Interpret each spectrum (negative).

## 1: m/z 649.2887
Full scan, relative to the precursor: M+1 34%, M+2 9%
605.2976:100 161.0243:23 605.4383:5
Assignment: Ion C33H45O13-, likely [M-H]- of C33H46O13; structure open. Estimated probability 0.99. Elutes at 303 s. Energy setting: 30.
Annotated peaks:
- m/z 161.0243 C9H5O3-
- m/z 605.2976 C32H45O11-

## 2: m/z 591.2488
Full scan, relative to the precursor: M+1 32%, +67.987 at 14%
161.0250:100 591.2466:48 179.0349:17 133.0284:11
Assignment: Ion C30H39O12-, likely [M-H]- of C30H40O12; structure open. Estimated probability 0.95. Elutes at 279 s. Energy setting: 30.
Annotated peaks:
- m/z 133.0284 C8H5O2-
- m/z 161.0250 C9H5O3-
- m/z 179.0349 C9H7O4-
- m/z 591.2466 C30H39O12- (precursor)

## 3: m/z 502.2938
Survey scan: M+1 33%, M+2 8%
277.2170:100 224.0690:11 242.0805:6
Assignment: Ion C25H45NO7P-, likely [M-H]- of C25H46NO7P; structure open. Estimated probability 0.98. Elutes at 400 s. Energy setting: 30.
Annotated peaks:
- m/z 224.0690 C7H15NO5P-
- m/z 242.0805 C7H17NO6P-
- m/z 277.2170 C18H29O2-
Chance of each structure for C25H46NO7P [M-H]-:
- CCC=CCC=CCC=CCCCCCCCC(=O)OCC(O)COP(=O)(O)OCCN(C)C 0.43
- not listed 0.57

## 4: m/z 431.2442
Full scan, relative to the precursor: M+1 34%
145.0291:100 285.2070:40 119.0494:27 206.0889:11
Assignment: Composition C25H35O6-; not identified further. Estimated probability 0.99. Elutes at 344 s. Energy setting: 30.
Annotated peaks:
- m/z 119.0494 C8H7O-
- m/z 145.0291 C9H5O2-
- m/z 285.2070 C16H29O4-

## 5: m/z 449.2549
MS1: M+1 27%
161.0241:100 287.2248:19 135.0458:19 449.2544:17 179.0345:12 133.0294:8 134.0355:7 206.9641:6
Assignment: Ion C25H37O7-, likely [M-H]- of C25H38O7; structure open. Likely class: Cinnamic acids and derivatives. Estimated probability 0.99. Elutes at 328 s. Energy setting: 30.
Annotated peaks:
- m/z 133.0294 C8H5O2-
- m/z 135.0458 C8H7O2-
- m/z 161.0241 C9H5O3-
- m/z 179.0345 C9H7O4-
- m/z 449.2544 C25H37O7- (precursor)

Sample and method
Species: Ipomoea batatas
Instrument: Shimadzu LCMS-9030
Preparation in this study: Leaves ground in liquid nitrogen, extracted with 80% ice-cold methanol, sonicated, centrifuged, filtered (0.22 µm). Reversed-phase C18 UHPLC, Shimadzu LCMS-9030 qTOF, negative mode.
Extract: 80% methanol
Strain: Blesbok
Material: leaves
Method: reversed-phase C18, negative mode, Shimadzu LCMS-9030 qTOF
Sample metadata: number: 4
Data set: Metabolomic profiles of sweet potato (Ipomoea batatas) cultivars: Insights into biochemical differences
